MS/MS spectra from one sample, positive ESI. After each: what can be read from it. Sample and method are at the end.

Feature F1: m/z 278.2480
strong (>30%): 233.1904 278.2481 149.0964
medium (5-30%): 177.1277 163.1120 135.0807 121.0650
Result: Composition C18H32NO+; not identified further. tR 524 s.
Annotated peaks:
- 121.0650 = C8H9O+
- 135.0807 = C9H11O+
- 149.0964 = C10H13O+
- 163.1120 = C11H15O+
- 177.1277 = C12H17O+
- 233.1904 = C16H25O+
- 278.2481 = precursor

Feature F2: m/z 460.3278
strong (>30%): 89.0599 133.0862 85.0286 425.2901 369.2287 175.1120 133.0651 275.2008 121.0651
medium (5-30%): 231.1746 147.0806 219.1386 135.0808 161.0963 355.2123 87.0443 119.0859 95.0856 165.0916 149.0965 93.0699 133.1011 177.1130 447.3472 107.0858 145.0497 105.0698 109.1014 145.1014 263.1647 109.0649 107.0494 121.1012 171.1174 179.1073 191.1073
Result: C24H46NO7+; most likely C24H42O7 as [M+NH4]+. No structure assigned. Class: Benzene and substituted derivatives. tR 530 s.
Annotated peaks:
- 85.0286 = C4H5O2+
- 87.0443 = C4H7O2+
- 93.0699 = C7H9+
- 95.0856 = C7H11+
- 105.0698 = C8H9+
- 107.0494 = C7H7O+
- 107.0858 = C8H11+
- 109.0649 = C7H9O+
- 109.1014 = C8H13+
- 119.0859 = C9H11+
- 121.0651 = C8H9O+
- 121.1012 = C9H13+
- 133.0651 = C9H9O+
- 133.1011 = C10H13+
- 135.0808 = C9H11O+
- 145.0497 = C6H9O4+
- 145.1014 = C11H13+
- 147.0806 = C10H11O+
- 149.0965 = C10H13O+
- 161.0963 = C11H13O+
- 165.0916 = C10H13O2+
- 171.1174 = C13H15+
- 175.1120 = C12H15O+
- 179.1073 = C11H15O2+
- 191.1073 = C12H15O2+
- 219.1386 = C14H19O2+
- 231.1746 = C16H23O+
- 425.2901 = C24H41O6+

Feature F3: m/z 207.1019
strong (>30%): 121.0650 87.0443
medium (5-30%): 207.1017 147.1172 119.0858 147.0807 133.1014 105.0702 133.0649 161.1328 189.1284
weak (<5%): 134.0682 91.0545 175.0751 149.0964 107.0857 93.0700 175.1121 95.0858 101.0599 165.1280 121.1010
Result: Composition C12H15O3+; not identified further. tR 529 s.
Annotated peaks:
- 87.0443 = C4H7O2+
- 91.0545 = C7H7+
- 105.0702 = C8H9+
- 119.0858 = C9H11+
- 121.0650 = C8H9O+
- 133.0649 = C9H9O+
- 133.1014 = C10H13+
- 147.0807 = C10H11O+
- 149.0964 = C10H13O+
- 175.0751 = C11H11O2+
- 207.1017 = precursor

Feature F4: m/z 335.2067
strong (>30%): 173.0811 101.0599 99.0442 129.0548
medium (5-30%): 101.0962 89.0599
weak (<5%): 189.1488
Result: C16H31O7+; most likely C16H30O7 as [M+H]+. No structure assigned. tR 523 s.
Annotated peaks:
- 89.0599 = C4H9O2+
- 99.0442 = C5H7O2+
- 101.0599 = C5H9O2+
- 101.0962 = C6H13O+
- 129.0548 = C6H9O3+
- 173.0811 = C8H13O4+
- 189.1488 = C10H21O3+
Ranked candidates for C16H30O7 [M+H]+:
- CCCCOCCOCCOCCOC(=O)CCCC(=O)OC (in silico) (15%)
- none of these (85%)

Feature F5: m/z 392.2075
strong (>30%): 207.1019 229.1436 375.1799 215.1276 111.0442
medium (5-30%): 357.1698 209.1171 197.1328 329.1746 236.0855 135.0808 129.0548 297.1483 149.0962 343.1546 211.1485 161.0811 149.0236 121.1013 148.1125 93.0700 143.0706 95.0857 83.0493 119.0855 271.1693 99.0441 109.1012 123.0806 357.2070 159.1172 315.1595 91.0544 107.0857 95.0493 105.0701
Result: C21H30NO6+; most likely C21H26O6 as [M+NH4]+. No structure assigned. tR 521 s.
Annotated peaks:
- 83.0493 = C5H7O+
- 91.0544 = C7H7+
- 93.0700 = C7H9+
- 95.0493 = C6H7O+
- 95.0857 = C7H11+
- 99.0441 = C5H7O2+
- 105.0701 = C8H9+
- 107.0857 = C8H11+
- 109.1012 = C8H13+
- 111.0442 = C6H7O2+
- 119.0855 = C9H11+
- 121.1013 = C9H13+
- 123.0806 = C8H11O+
- 129.0548 = C6H9O3+
- 135.0808 = C9H11O+
- 143.0706 = C7H11O3+
- 149.0236 = C8H5O3+
- 149.0962 = C10H13O+
- 159.1172 = C12H15+
- 161.0811 = C7H13O4+
- 197.1328 = C15H17+
- 207.1019 = C12H15O3+
- 209.1171 = C12H17O3+
- 211.1485 = C16H19+
- 215.1276 = C11H19O4+
- 229.1436 = C12H21O4+
- 271.1693 = C18H23O2+
- 297.1483 = C19H21O3+
- 315.1595 = C19H23O4+
- 329.1746 = C20H25O4+
- 343.1546 = C20H23O5+
- 357.1698 = C21H25O5+
- 375.1799 = C21H27O6+

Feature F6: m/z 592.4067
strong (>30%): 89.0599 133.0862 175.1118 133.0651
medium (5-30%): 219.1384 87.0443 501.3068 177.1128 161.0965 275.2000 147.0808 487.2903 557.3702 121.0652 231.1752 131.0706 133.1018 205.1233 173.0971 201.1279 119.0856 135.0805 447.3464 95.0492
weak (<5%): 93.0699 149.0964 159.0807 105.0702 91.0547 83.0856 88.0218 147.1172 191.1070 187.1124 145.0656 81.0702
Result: C30H58NO10+; most likely C30H54O10 as [M+NH4]+. No structure assigned. tR 537 s.
Annotated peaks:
- 87.0443 = C4H7O2+
- 89.0599 = C4H9O2+
- 91.0547 = C7H7+
- 93.0699 = C7H9+
- 95.0492 = C6H7O+
- 105.0702 = C8H9+
- 119.0856 = C9H11+
- 121.0652 = C8H9O+
- 131.0706 = C6H11O3+
- 133.0651 = C9H9O+
- 133.0862 = C6H13O3+
- 133.1018 = C10H13+
- 135.0805 = C9H11O+
- 147.0808 = C10H11O+
- 149.0964 = C10H13O+
- 159.0807 = C11H11O+
- 161.0965 = C11H13O+
- 173.0971 = C12H13O+
- 175.1118 = C12H15O+
- 177.1128 = C8H17O4+
- 201.1279 = C14H17O+
- 205.1233 = C13H17O2+
- 219.1384 = C14H19O2+
- 231.1752 = C16H23O+
- 447.3464 = C28H47O4+
- 557.3702 = C30H53O9+

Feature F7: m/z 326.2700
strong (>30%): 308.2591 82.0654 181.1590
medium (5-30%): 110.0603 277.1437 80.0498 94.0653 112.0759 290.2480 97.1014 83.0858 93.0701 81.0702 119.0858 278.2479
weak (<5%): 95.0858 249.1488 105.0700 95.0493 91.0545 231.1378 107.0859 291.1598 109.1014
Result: Composition C19H36NO3+; not identified further. tR 530 s.
Annotated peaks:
- 80.0498 = C5H6N+
- 81.0702 = C6H9+
- 82.0654 = C5H8N+
- 83.0858 = C6H11+
- 93.0701 = C7H9+
- 94.0653 = C6H8N+
- 95.0858 = C7H11+
- 97.1014 = C7H13+
- 105.0700 = C8H9+
- 110.0603 = C6H8NO+
- 112.0759 = C6H10NO+
- 119.0858 = C9H11+
- 181.1590 = C12H21O+
- 278.2479 = C18H32NO+
- 290.2480 = C19H32NO+
- 308.2591 = C19H34NO2+

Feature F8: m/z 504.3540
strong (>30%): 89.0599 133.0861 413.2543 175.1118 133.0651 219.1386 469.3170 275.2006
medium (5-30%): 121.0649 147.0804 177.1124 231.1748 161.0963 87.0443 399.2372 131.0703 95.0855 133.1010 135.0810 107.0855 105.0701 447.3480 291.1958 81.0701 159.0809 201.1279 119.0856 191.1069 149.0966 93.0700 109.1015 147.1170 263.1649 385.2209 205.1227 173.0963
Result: C26H50NO8+; most likely C26H46O8 as [M+NH4]+. No structure assigned. tR 533 s.
Annotated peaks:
- 81.0701 = C6H9+
- 87.0443 = C4H7O2+
- 89.0599 = C4H9O2+
- 93.0700 = C7H9+
- 95.0855 = C7H11+
- 105.0701 = C8H9+
- 107.0855 = C8H11+
- 109.1015 = C8H13+
- 119.0856 = C9H11+
- 121.0649 = C8H9O+
- 131.0703 = C6H11O3+
- 133.0651 = C9H9O+
- 133.0861 = C6H13O3+
- 133.1010 = C10H13+
- 135.0810 = C9H11O+
- 147.0804 = C10H11O+
- 147.1170 = C11H15+
- 149.0966 = C10H13O+
- 159.0809 = C11H11O+
- 161.0963 = C11H13O+
- 173.0963 = C12H13O+
- 175.1118 = C12H15O+
- 177.1124 = C8H17O4+
- 191.1069 = C12H15O2+
- 201.1279 = C14H17O+
- 205.1227 = C13H17O2+
- 219.1386 = C14H19O2+
- 231.1748 = C16H23O+
- 263.1649 = C16H23O3+
- 275.2006 = C18H27O2+
- 469.3170 = C26H45O7+

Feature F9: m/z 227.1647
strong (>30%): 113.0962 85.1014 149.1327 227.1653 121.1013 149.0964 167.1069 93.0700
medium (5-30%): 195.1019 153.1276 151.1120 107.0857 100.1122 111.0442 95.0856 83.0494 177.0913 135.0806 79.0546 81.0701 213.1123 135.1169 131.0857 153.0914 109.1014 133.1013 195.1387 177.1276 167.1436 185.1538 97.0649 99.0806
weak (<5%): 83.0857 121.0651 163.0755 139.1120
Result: Composition C13H23O3+; not identified further. tR 525 s.
Annotated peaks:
- 79.0546 = C6H7+
- 81.0701 = C6H9+
- 83.0494 = C5H7O+
- 83.0857 = C6H11+
- 85.1014 = C6H13+
- 93.0700 = C7H9+
- 95.0856 = C7H11+
- 97.0649 = C6H9O+
- 99.0806 = C6H11O+
- 107.0857 = C8H11+
- 109.1014 = C8H13+
- 111.0442 = C6H7O2+
- 113.0962 = C7H13O+
- 121.0651 = C8H9O+
- 121.1013 = C9H13+
- 131.0857 = C10H11+
- 133.1013 = C10H13+
- 135.1169 = C10H15+
- 139.1120 = C9H15O+
- 149.0964 = C10H13O+
- 149.1327 = C11H17+
- 151.1120 = C10H15O+
- 153.0914 = C9H13O2+
- 153.1276 = C10H17O+
- 167.1069 = C10H15O2+
- 167.1436 = C11H19O+
- 177.1276 = C12H17O+
- 185.1538 = C11H21O2+
- 195.1387 = C12H19O2+
- 227.1653 = precursor

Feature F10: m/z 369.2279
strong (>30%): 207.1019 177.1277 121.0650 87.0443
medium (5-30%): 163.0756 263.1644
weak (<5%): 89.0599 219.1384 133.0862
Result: Composition C20H33O6+; not identified further. Class: Benzene and substituted derivatives. tR 528 s.
Annotated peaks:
- 87.0443 = C4H7O2+
- 89.0599 = C4H9O2+
- 121.0650 = C8H9O+
- 133.0862 = C6H13O3+
- 163.0756 = C10H11O2+
- 177.1277 = C12H17O+
- 207.1019 = C12H15O3+
- 219.1384 = C14H19O2+
- 263.1644 = C16H23O3+

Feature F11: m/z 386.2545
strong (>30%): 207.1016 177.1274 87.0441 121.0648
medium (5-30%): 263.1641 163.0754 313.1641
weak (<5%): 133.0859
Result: Composition C20H36NO6+; not identified further. Class: Benzene and substituted derivatives. tR 527 s.
Annotated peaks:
- 87.0441 = C4H7O2+
- 121.0648 = C8H9O+
- 163.0754 = C10H11O2+
- 177.1274 = C12H17O+
- 207.1016 = C12H15O3+
- 313.1641 = C16H25O6+

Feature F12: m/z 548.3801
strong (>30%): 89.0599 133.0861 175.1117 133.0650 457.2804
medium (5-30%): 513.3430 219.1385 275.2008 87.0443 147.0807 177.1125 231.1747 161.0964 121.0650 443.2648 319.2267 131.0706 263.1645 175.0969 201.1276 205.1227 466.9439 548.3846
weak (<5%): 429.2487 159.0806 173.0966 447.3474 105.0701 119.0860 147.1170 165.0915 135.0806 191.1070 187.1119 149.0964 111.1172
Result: C28H54NO9+; most likely C28H50O9 as [M+NH4]+. No structure assigned. tR 534 s.
Annotated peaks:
- 87.0443 = C4H7O2+
- 89.0599 = C4H9O2+
- 105.0701 = C8H9+
- 119.0860 = C9H11+
- 121.0650 = C8H9O+
- 131.0706 = C6H11O3+
- 133.0650 = C9H9O+
- 133.0861 = C6H13O3+
- 147.0807 = C10H11O+
- 147.1170 = C11H15+
- 159.0806 = C11H11O+
- 161.0964 = C11H13O+
- 173.0966 = C12H13O+
- 175.0969 = C8H15O4+
- 175.1117 = C12H15O+
- 177.1125 = C8H17O4+
- 201.1276 = C14H17O+
- 205.1227 = C13H17O2+
- 219.1385 = C14H19O2+
- 231.1747 = C16H23O+
- 263.1645 = C16H23O3+
- 275.2008 = C18H27O2+
- 513.3430 = C28H49O8+
- 548.3846 = precursor

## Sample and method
Source given for the study: environmental samples
Mass spectrometer: Q Exactive
Setting: coral reef, Moorea
Material: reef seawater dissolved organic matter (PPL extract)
Extract: solid-phase extraction (PPL)
Data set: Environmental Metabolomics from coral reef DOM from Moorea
